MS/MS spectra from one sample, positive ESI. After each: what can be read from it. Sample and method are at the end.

{"title": "S1", "precursorMz": 376.3208, "z": "1+", "peakList": [[103.0546,2],[123.0442,3,"C7H7O2+"],[131.0492,10,"C9H7O+"],[137.0597,5,"C8H9O2+"],[145.0648,8,"C10H9O+"],[149.0597,73,"C9H9O2+"],[151.0753,51,"C9H11O2+"],[159.0804,9,"C11H11O+"],[163.0753,37,"C10H11O2+"],[173.0959,2],[177.0909,14,"C11H13O2+ (loss of C13H29N)"],[191.1063,2],[359.2943,15,"C24H39O2+ (loss of NH3)"],[376.3209,100,"precursor"]]}
Interpretation: The ion is C24H42NO2+. Class: Carboxylic acids and derivatives. tR 554 s.

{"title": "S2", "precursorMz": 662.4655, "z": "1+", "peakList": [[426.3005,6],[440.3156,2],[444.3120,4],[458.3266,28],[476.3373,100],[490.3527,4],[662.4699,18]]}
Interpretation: No annotation. tR 556 s.

{"title": "S3", "precursorMz": 431.3118, "z": "1+", "peakList": [[95.0860,4,"C7H11+"],[97.1016,5,"C7H13+"],[106.0502,47,"C3H8NO3+"],[116.0345,17,"C4H6NO3+"],[145.0607,100,"C5H9N2O3+"],[163.0713,8,"C5H11N2O4+"],[187.0712,5,"C7H11N2O4+"],[233.2262,5,"C17H29+ (loss of C5H14N2O6)"],[251.2368,5,"C17H31O+ (loss of C5H12N2O5)"],[280.2633,22,"C18H34NO+ (loss of C4H9NO5)"],[298.2738,28,"C18H36NO2+ (loss of C4H7NO4)"],[326.2687,34,"C19H36NO3+ (loss of C3H7NO3)"],[395.2903,15,"C22H39N2O4+ (loss of 2 H2O)"],[413.3008,30,"C22H41N2O5+ (loss of H2O)"]]}
Interpretation: C22H43N2O6+; most likely C22H42N2O6 as [M+H]+. No structure assigned. Class: Carboxylic acids and derivatives. tR 556 s.
Ranked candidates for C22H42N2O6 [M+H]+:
- N-3-hydroxy-13-methyl-hexadecanoyl glycyl-serine, CC(C)CCCCCCCCCCCC(O)CC(=O)NCC(=O)NC(CO)C(=O)O 30%
- CCCCCCCCCCCCCCC(O)CC(=O)NCC(=O)NC(CO)C(=O)O (in silico) 3%
- CCCC(C)CCCCCCCCCC(O)CC(=O)NCC(=O)NC(CO)C(=O)O 3%
- other 64%

{"title": "S4", "precursorMz": 314.3053, "z": "1+", "peakList": [[81.0704,4,"C6H9+"],[83.0861,3,"C6H11+"],[85.1017,2,"C6H13+"],[86.0605,2,"C4H8NO+"],[95.0860,5,"C7H11+"],[97.1016,3,"C7H13+"],[109.1015,3,"C8H13+"],[254.2841,2,"C17H36N+ (loss of C2H4O2)"],[266.2838,2,"C18H36N+ (loss of CH4O2)"],[268.2997,10,"C18H38N+ (loss of CH2O2)"],[278.2840,4,"C19H36N+ (loss of 2 H2O)"],[284.2946,37,"C18H38NO+ (loss of CH2O)"],[296.2946,27,"C19H38NO+ (loss of H2O)"],[314.3051,100,"precursor"]]}
Interpretation: The ion is C19H40NO2+. tR 559 s.
Ranked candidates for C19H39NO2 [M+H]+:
- 2-amino-1-hydroxynonadecan-3-one, CCCCCCCCCCCCCCCCC(=O)C(N)CO 21%
- other 79%

{"title": "S5", "precursorMz": 438.2981, "z": "1+", "peakList": [[83.0861,2,"C6H11+"],[84.0814,12,"C5H10N+"],[155.0104,7,"C3H8O5P+"],[266.2842,100,"C18H36N+ (loss of C3H9O6P)"],[284.2947,50,"C18H38NO+ (loss of C3H7O5P)"],[364.2611,6,"C18H39NO4P+ (loss of C3H6O2)"],[420.2873,25,"C21H43NO5P+ (loss of H2O)"],[438.2984,29,"precursor"]]}
Interpretation: LPE O-16:1, C21H44NO6P, [M+H]+ (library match). (ether lysophosphatidylethanolamine). tR 560 s.

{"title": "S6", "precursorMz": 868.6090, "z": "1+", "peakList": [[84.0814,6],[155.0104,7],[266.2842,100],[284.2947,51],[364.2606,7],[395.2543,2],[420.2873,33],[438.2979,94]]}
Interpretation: Not annotated. tR 560 s.

{"title": "S7", "precursorMz": 405.2999, "z": "1+", "peakList": [[145.1012,38,"C11H13+"],[147.1169,8,"C11H15+"],[149.1326,14,"C11H17+"],[199.1482,12,"C15H19+"],[201.1638,9,"C15H21+"],[213.1638,11,"C16H21+ (loss of C9H20O4)"],[215.1794,16,"C16H23+ (loss of C9H18O4)"],[309.2576,100,"C23H33+ (loss of C2H8O4)"],[319.2419,11,"C24H31+ (loss of CH10O4)"],[337.2525,28,"C24H33O+ (loss of CH8O3)"],[355.2630,62,"C24H35O2+ (loss of CH6O2)"],[369.2789,23,"C25H37O2+ (loss of 2 H2O)"],[373.2737,30,"C24H37O3+ (loss of CH4O)"],[405.3007,8,"precursor"]]}
Interpretation: [M+H]+, C25H40O4, COC(=O)CCC(C)C1CCC2C3CCC4CC(O)CCC4(C)C3CC(=O)C12C, methyl (3alpha)-3-hydroxy-12-oxocholan-24-oate [level 2]. (Lipids and lipid-like molecules > Steroids and steroid derivatives). tR 561 s.

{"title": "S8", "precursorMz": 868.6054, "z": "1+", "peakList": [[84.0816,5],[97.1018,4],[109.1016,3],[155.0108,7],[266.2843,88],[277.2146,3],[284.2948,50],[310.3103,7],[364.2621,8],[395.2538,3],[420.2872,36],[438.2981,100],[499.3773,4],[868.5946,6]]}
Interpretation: Unassigned. tR 561 s.

{"title": "S9", "precursorMz": 453.2936, "z": "1+", "peakList": [[81.0704,1,"C6H9+"],[93.0706,1,"C7H9+"],[95.0860,2,"C7H11+"],[98.9846,1],[109.1015,1,"C8H13+"],[110.0217,1,"C3H5NNaO2+"],[128.0320,12,"C3H7NNaO3+"],[149.0964,1,"C10H13O+"],[227.0638,1,"C7H12N2NaO5+"],[348.2514,2,"C19H35NNaO3+ (loss of C3H7NO3)"],[366.2615,16,"C19H37NNaO4+ (loss of C3H5NO2)"],[391.2931,1,"C21H40N2NaO3+ (loss of CH2O3)"],[435.2821,7,"C22H40N2NaO5+ (loss of H2O)"],[453.2933,100,"precursor"]]}
Interpretation: C22H42N2NaO6+; most likely C22H42N2O6 as [M+Na]+. No structure assigned. Class: Carboxylic acids and derivatives. tR 562 s.
Ranked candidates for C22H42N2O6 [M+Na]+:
- N-3-hydroxy-13-methyl-hexadecanoyl glycyl-serine, CC(C)CCCCCCCCCCCC(O)CC(=O)NCC(=O)NC(CO)C(=O)O 44%
- CCCCCCCCCCCCCCC(O)CC(=O)NCC(=O)NC(CO)C(=O)O (in silico) 5%
- other 51%

{"title": "S10", "precursorMz": 420.2776, "z": "1+", "peakList": [[89.0061,15,"C3H5OS+"],[107.0165,13,"C3H7O2S+"],[120.0116,41,"C3H6NO2S+"],[122.0272,35,"C3H8NO2S+"],[132.0479,12,"C5H10NOS+"],[133.0318,10,"C5H9O2S+"],[160.0427,20,"C6H10NO2S+"],[178.0532,15,"C6H12NO3S+"],[179.0372,100,"C6H11O4S+"],[196.0638,71,"C6H14NO4S+"],[242.2477,12,"C15H32NO+ (loss of C6H10O4S)"],[299.2579,14,"C18H35O3+ (loss of C3H7NO2S)"],[312.2531,36,"C18H34NO3+ (loss of C3H8O2S)"],[344.2253,63,"C18H34NO3S+ (loss of C3H8O2)"]]}
Interpretation: C21H42NO5S+; most likely C21H41NO5S as [M+H]+. No structure assigned. Class: Carboxylic acids and derivatives. tR 563 s.
Ranked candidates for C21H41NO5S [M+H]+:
- CCCCCCCCCCCCCCC(=O)NC(CSCC(O)CO)C(=O)O (in silico) 23%
- other 77%

{"title": "S11", "precursorMz": 425.3415, "z": "1+", "peakList": [[81.0705,62,"C6H9+"],[95.0861,70,"C7H11+"],[105.0703,35,"C8H9+"],[107.0860,48,"C8H11+"],[109.1016,55,"C8H13+"],[119.0858,42,"C9H11+"],[121.1015,42,"C9H13+"],[133.1013,39,"C10H13+"],[145.1013,40,"C11H13+"],[147.1170,36,"C11H15+"],[159.1170,51,"C12H15+"],[161.1326,45,"C12H17+"],[165.0911,96,"C10H13O2+"],[425.3424,100,"precursor"]]}
Interpretation: C29H45O2+; most likely C29H44O2 as [M+H]+. No structure assigned. Class: Prenol lipids. tR 564 s.
Ranked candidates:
- alpha-Tocotrienol, CC(C)=CCCC(C)=CCCC(C)=CCCC1(C)CCc2c(C)c(O)c(C)c(C)c2O1 as [M+H]+ 50%
- C=C(CCC=C(C)CCC=C(C)CCC=C(C)C)CCc1c(C)c(O)c(C)c(C)c1O as [M+H]+ 7%
- CC(C)=CCCC(C)=CCCC(C)=CCCC(C)(O)CCc1c(C)c(O)c(C)c(C)c1O as [M+H-H2O]+ 5%
- C=CC(=C(C)CCC=C(C)CCCC(C)C)C1(C)CCc2c(C)c(O)c(C)c(C)c2O1 as [M+H]+ 4%
- CC(C)=CCCC(C)=CCCC(C)=CCCC(C)(O)CCc1c(C)c(C)c(O)c(O)c1C as [M+H-H2O]+ 4%
- other 30%

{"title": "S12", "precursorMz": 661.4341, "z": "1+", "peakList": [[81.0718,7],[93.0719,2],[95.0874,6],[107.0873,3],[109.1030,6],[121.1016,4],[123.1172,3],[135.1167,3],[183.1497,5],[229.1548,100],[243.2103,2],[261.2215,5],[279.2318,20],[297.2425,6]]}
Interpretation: No annotation. tR 564 s.

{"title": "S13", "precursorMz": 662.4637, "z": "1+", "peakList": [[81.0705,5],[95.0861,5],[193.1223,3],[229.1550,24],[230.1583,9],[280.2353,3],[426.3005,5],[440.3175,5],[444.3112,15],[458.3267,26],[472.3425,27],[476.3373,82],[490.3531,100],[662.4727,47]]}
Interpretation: No confident match or formula. tR 564 s.

{"title": "S14", "precursorMz": 299.2579, "z": "1+", "peakList": [[81.0705,66,"C6H9+"],[83.0861,86,"C6H11+"],[95.0860,73,"C7H11+"],[97.1016,100,"C7H13+"],[107.0859,28,"C8H11+ (loss of C10H24O3)"],[109.1015,49,"C8H13+ (loss of C10H22O3)"],[111.1172,43,"C8H15+ (loss of C10H20O3)"],[121.1014,44,"C9H13+ (loss of C9H22O3)"],[133.1013,31,"C10H13+ (loss of C8H22O3)"],[135.1169,31,"C10H15+ (loss of C8H20O3)"],[147.1169,27,"C11H15+ (loss of C7H20O3)"],[149.1326,33,"C11H17+ (loss of C7H18O3)"],[245.2264,41,"C18H29+ (loss of 3 H2O)"],[263.2368,47,"C18H31O+ (loss of 2 H2O)"]]}
Interpretation: The ion is C18H35O3+. tR 565 s.

{"title": "S15", "precursorMz": 330.2640, "z": "1+", "peakList": [[76.0400,100,"C2H6NO2+"],[81.0705,10,"C6H9+"],[83.0861,13,"C6H11+"],[93.0704,5,"C7H9+"],[95.0860,8,"C7H11+"],[97.1017,12,"C7H13+"],[107.0859,6,"C8H11+"],[109.1015,5,"C8H13+"],[121.1014,16,"C9H13+"],[135.1169,13,"C10H15+ (loss of C8H21NO4)"],[149.1326,6,"C11H17+ (loss of C7H19NO4)"],[219.2107,12,"C16H27+ (loss of C2H9NO4)"],[237.2212,10,"C16H29O+ (loss of C2H7NO3)"],[312.2532,29,"C18H34NO3+ (loss of H2O)"]]}
Interpretation: C18H35NO4, seen as [M+H]+. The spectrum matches 3-hydroxyhexadecanoyl glycine, CCCCCCCCCCCCCC(O)CC(=O)NCC(=O)O (MSI level 2). Chain, branch and double-bond positions are not determined. (Organic acids and derivatives / Carboxylic acids and derivatives). tR 566 s.

{"title": "S16", "precursorMz": 390.3364, "z": "1+", "peakList": [[103.0547,2],[123.0444,3,"C7H7O2+"],[131.0493,9,"C9H7O+"],[137.0598,5,"C8H9O2+"],[145.0648,8,"C10H9O+"],[149.0598,69,"C9H9O2+"],[151.0754,50,"C9H11O2+"],[159.0806,9,"C11H11O+"],[163.0754,33,"C10H11O2+"],[177.0911,14,"C11H13O2+"],[191.1066,3,"C12H15O2+ (loss of C13H29N)"],[349.2348,3],[373.3101,13,"C25H41O2+ (loss of NH3)"],[390.3369,100,"precursor"]]}
Interpretation: The ion is C25H44NO2+. Class: Carboxylic acids and derivatives. tR 567 s.

{"title": "S17", "precursorMz": 263.2370, "z": "1+", "peakList": [[81.0705,49,"C6H9+ (loss of C12H22O)"],[93.0704,14,"C7H9+ (loss of C11H22O)"],[95.0860,56,"C7H11+ (loss of C11H20O)"],[107.0859,15,"C8H11+ (loss of C10H20O)"],[109.1015,38,"C8H13+ (loss of C10H18O)"],[119.0857,15,"C9H11+ (loss of C9H20O)"],[121.1014,21,"C9H13+ (loss of C9H18O)"],[123.1170,20,"C9H15+ (loss of C9H16O)"],[133.1013,21,"C10H13+ (loss of C8H18O)"],[135.1169,16,"C10H15+ (loss of C8H16O)"],[147.1168,17,"C11H15+ (loss of C7H16O)"],[149.1325,16,"C11H17+ (loss of C7H14O)"],[245.2263,60,"C18H29+ (loss of H2O)"],[263.2368,100,"precursor"]]}
Interpretation: The ion is C18H31O+. Class: Fatty Acyls. tR 570 s.

{"title": "S18", "precursorMz": 464.3132, "z": "1+", "peakList": [[81.0705,8,"C6H9+"],[83.0861,4,"C6H11+"],[84.0814,7,"C5H10N+"],[95.0860,9,"C7H11+"],[98.9846,5,"H4O4P+"],[109.1015,5,"C8H13+"],[149.0962,6,"C10H13O+"],[155.0103,6,"C3H8O5P+"],[173.0210,4,"C3H10O6P+"],[292.2997,100,"C20H38N+ (loss of C3H9O6P)"],[310.3102,66,"C20H40NO+ (loss of C3H7O5P)"],[390.2768,9,"C20H41NO4P+ (loss of C3H6O2)"],[446.3024,34,"C23H45NO5P+ (loss of H2O)"],[464.3132,46,"precursor"]]}
Interpretation: C23H47NO6P+; most likely C23H46NO6P as [M+H]+. No structure assigned. Class: Glycerophospholipids. tR 572 s.
Ranked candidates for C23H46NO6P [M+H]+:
- CCCCCC=CCC=CCCCCCCCCNCCOP(=O)(O)OCC(O)CO (in silico) 13%
- other 87%

{"title": "S19", "precursorMz": 331.2852, "z": "1+", "peakList": [[81.0705,76,"C6H9+"],[83.0862,58,"C6H11+"],[95.0861,99,"C7H11+"],[97.1017,53,"C7H13+"],[109.1016,54,"C8H13+"],[121.1015,35,"C9H13+"],[123.1171,30,"C9H15+"],[133.1013,39,"C10H13+ (loss of C9H26O4)"],[147.1170,27,"C11H15+ (loss of C8H24O4)"],[149.1326,27],[161.1325,28,"C12H17+ (loss of C7H22O4)"],[245.2265,100,"C18H29+ (loss of CH10O4)"],[263.2371,88,"C18H31O+ (loss of CH8O3)"],[313.2739,31,"C19H37O3+ (loss of H2O)"]]}
Interpretation: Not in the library, but it fragments like Neodihydroprotolichesterinic acid (CC1C(=O)OC(CCCCCCCCCC(C)(C)C)C1C(=O)O) offset by +4.0313 = +H4. 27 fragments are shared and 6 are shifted. Formula C19H38O4, [M+H]+. The link is tentative. tR 574 s.

{"title": "S20", "precursorMz": 291.2315, "z": "1+", "peakList": [[79.0549,36,"C6H7+"],[81.0706,39,"C6H9+"],[93.0704,76,"C7H9+ (loss of C12H22O2)"],[95.0861,38,"C7H11+ (loss of C12H20O2)"],[105.0703,23,"C8H9+ (loss of C11H22O2)"],[107.0860,53,"C8H11+ (loss of C11H20O2)"],[119.0859,29,"C9H11+ (loss of C10H20O2)"],[121.1015,54,"C9H13+ (loss of C10H18O2)"],[133.1013,27,"C10H13+ (loss of C9H18O2)"],[135.1170,54,"C10H15+ (loss of C9H16O2)"],[147.1169,26,"C11H15+ (loss of C8H16O2)"],[149.1326,39,"C11H17+ (loss of C8H14O2)"],[161.1326,28,"C12H17+ (loss of C7H14O2)"],[291.2318,100,"precursor"]]}
Interpretation: The ion is C19H31O2+. Class: Fatty Acyls. tR 575 s.

{"title": "S21", "precursorMz": 448.3427, "z": "1+", "peakList": [[123.0442,4,"C7H7O2+"],[137.0597,4,"C8H9O2+"],[147.0441,4,"C9H7O2+"],[149.0598,10,"C9H9O2+"],[152.0705,3,"C8H10NO2+"],[161.0597,12,"C10H9O2+"],[164.0706,9,"C9H10NO2+"],[165.0546,4,"C9H9O3+"],[175.0754,5,"C11H11O2+"],[193.0495,12,"C10H9O4+"],[385.3102,5,"C26H41O2+ (loss of CH5NO2)"],[402.3366,31,"C26H44NO2+ (loss of CH2O2)"],[404.3523,6,"C26H46NO2+ (loss of CO2)"],[448.3419,100,"precursor"]]}
Interpretation: The ion is C27H46NO4+. tR 577 s.

{"title": "S22", "precursorMz": 332.3316, "z": "1+", "peakList": [[91.0548,37,"C7H7+"],[240.2685,23,"C16H34N+ (loss of C7H8)"],[332.3312,100,"precursor"]]}
Interpretation: [M]+ of C23H42N: Benzyl-dimethyl-tetradecylammonium, CCCCCCCCCCCCCC[N+](C)(C)Cc1ccccc1, or an isomer much like it. Class: Benzene and substituted derivatives. tR 577 s.
Ranked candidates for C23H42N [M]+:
- Benzyl-dimethyl-tetradecylammonium, CCCCCCCCCCCCCC[N+](C)(C)Cc1ccccc1 97%
- other 3%

{"title": "S23", "precursorMz": 404.3530, "z": "1+", "peakList": [[107.0495,10,"C7H7O+"],[123.0442,3,"C7H7O2+"],[131.0492,10,"C9H7O+"],[133.0648,4,"C9H9O+"],[137.0597,5,"C8H9O2+"],[145.0648,8,"C10H9O+"],[149.0597,74,"C9H9O2+"],[151.0753,59,"C9H11O2+"],[159.0804,11,"C11H11O+"],[163.0753,37,"C10H11O2+"],[168.1018,6,"C9H14NO2+"],[177.0910,16,"C11H13O2+"],[387.3256,12,"C26H43O2+ (loss of NH3)"],[404.3524,100,"precursor"]]}
Interpretation: The ion is C26H46NO2+. Class: Carboxylic acids and derivatives. tR 578 s.

{"title": "S24", "precursorMz": 313.2739, "z": "1+", "peakList": [[81.0705,100,"C6H9+"],[83.0861,83,"C6H11+"],[95.0860,99,"C7H11+"],[97.1017,83,"C7H13+"],[109.1015,61,"C8H13+"],[111.1172,39,"C8H15+"],[121.1014,29,"C9H13+ (loss of C10H24O3)"],[123.1171,42,"C9H15+ (loss of C10H22O3)"],[133.1013,35,"C10H13+ (loss of C9H24O3)"],[141.1274,32,"C9H17O+ (loss of C10H20O2)"],[155.1431,37,"C10H19O+ (loss of C9H18O2)"],[245.2263,56,"C18H29+ (loss of CH8O3)"],[263.2369,49,"C18H31O+ (loss of CH6O2)"],[299.2580,35,"C18H35O3+ (loss of CH2)"]]}
Interpretation: The ion is C19H37O3+. Class: Fatty Acyls. May be an in-source fragment. tR 583 s.

{"title": "S25", "precursorMz": 324.2898, "z": "1+", "peakList": [[81.0705,74,"C6H9+"],[83.0862,35,"C6H11+"],[95.0861,81,"C7H11+"],[97.1017,26,"C7H13+"],[109.1016,44,"C8H13+"],[121.1015,29,"C9H13+"],[123.1171,22,"C9H15+"],[135.1170,27,"C10H15+ (loss of C10H23NO2)"],[149.1326,22,"C11H17+ (loss of C9H21NO2)"],[247.2421,31,"C18H31+ (loss of C2H7NO2)"],[265.2526,29,"C18H33O+ (loss of C2H5NO)"],[306.2790,36,"C20H36NO+ (loss of H2O)"],[307.2632,31,"C20H35O2+ (loss of NH3)"],[324.2897,100,"precursor"]]}
Interpretation: The ion is C20H38NO2+. tR 585 s.

{"title": "S26", "precursorMz": 392.3160, "z": "1+", "peakList": [[105.0703,2],[107.0496,100,"C7H7O+"],[133.0649,21,"C9H9O+"],[150.0914,5,"C9H12NO+"],[151.0753,4],[168.1020,68,"C9H14NO2+"],[374.3056,9,"C24H40NO2+ (loss of H2O)"],[392.3162,17,"precursor"]]}
Interpretation: C24H42NO3+; most likely C24H41NO3 as [M+H]+. No structure assigned. Class: Benzene and substituted derivatives. tR 585 s.
Ranked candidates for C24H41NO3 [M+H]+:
- CCCCCCCCCCCCCCC(=O)NC(CO)Cc1ccc(O)cc1 (in silico) 16%
- other 84%

{"title": "S27", "precursorMz": 283.2632, "z": "1+", "peakList": [[81.0705,83,"C6H9+"],[83.0861,100,"C6H11+"],[85.1017,59,"C6H13+ (loss of C12H22O2)"],[93.0704,47,"C7H9+ (loss of C11H26O2)"],[95.0860,89,"C7H11+ (loss of C11H24O2)"],[97.1017,94,"C7H13+ (loss of C11H22O2)"],[107.0859,61,"C8H11+ (loss of C10H24O2)"],[109.1015,56,"C8H13+ (loss of C10H22O2)"],[121.1014,81,"C9H13+ (loss of C9H22O2)"],[135.1169,90,"C10H15+ (loss of C8H20O2)"],[149.1326,77,"C11H17+ (loss of C7H18O2)"],[163.1481,50],[247.2420,87,"C18H31+ (loss of 2 H2O)"],[265.2525,45,"C18H33O+ (loss of H2O)"]]}
Interpretation: The ion is C18H35O2+. tR 586 s.

{"title": "S28", "precursorMz": 466.3292, "z": "1+", "peakList": [[83.0861,2],[84.0814,7,"C5H10N+"],[155.0104,6,"C3H8O5P+"],[294.3155,100,"C20H40N+ (loss of C3H9O6P)"],[312.3259,47,"C20H42NO+ (loss of C3H7O5P)"],[392.2924,6,"C20H43NO4P+ (loss of C3H6O2)"],[448.3186,24,"C23H47NO5P+ (loss of H2O)"],[466.3290,28,"precursor"]]}
Interpretation: C23H49NO6P+; most likely C23H48NO6P as [M+H]+. No structure assigned. Class: Glycerophospholipids. tR 586 s.

{"title": "S29", "precursorMz": 265.2524, "z": "1+", "peakList": [[81.0705,45,"C6H9+ (loss of C12H24O)"],[83.0861,38,"C6H11+ (loss of C12H22O)"],[93.0704,17,"C7H9+ (loss of C11H24O)"],[95.0860,50,"C7H11+ (loss of C11H22O)"],[97.1017,37,"C7H13+ (loss of C11H20O)"],[107.0859,18,"C8H11+ (loss of C10H22O)"],[109.1015,30,"C8H13+ (loss of C10H20O)"],[111.1172,17,"C8H15+ (loss of C10H18O)"],[121.1014,36,"C9H13+ (loss of C9H20O)"],[135.1169,33,"C10H15+ (loss of C8H18O)"],[149.1326,25,"C11H17+ (loss of C7H16O)"],[163.1481,15,"C12H19+ (loss of C6H14O)"],[247.2419,51,"C18H31+ (loss of H2O)"],[265.2525,100,"precursor"]]}
Interpretation: The ion is C18H33O+. Class: Fatty Acyls. Possibly an in-source product of S25. tR 586 s.

{"title": "S30", "precursorMz": 469.2920, "z": "1+", "peakList": [[81.0705,2],[83.0861,5,"C6H11+"],[95.0860,3],[97.1017,7,"C7H13+"],[98.9846,46,"H4O4P+"],[111.1172,3],[155.0104,100,"C3H8O5P+"],[173.0210,14,"C3H10O6P+"],[229.0471,14,"C6H14O7P+"]]}
Interpretation: [M+H]+ of LPG O-16:1, C22H45O8P. tR 587 s.

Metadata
Organism or sample type: Mus musculus
MS platform: Q Exactive
Preparation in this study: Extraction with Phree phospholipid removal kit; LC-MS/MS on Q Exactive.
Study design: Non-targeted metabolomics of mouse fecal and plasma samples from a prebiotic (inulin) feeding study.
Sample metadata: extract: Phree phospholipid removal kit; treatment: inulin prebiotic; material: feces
Study: Plasma and Fecal Samples
Repository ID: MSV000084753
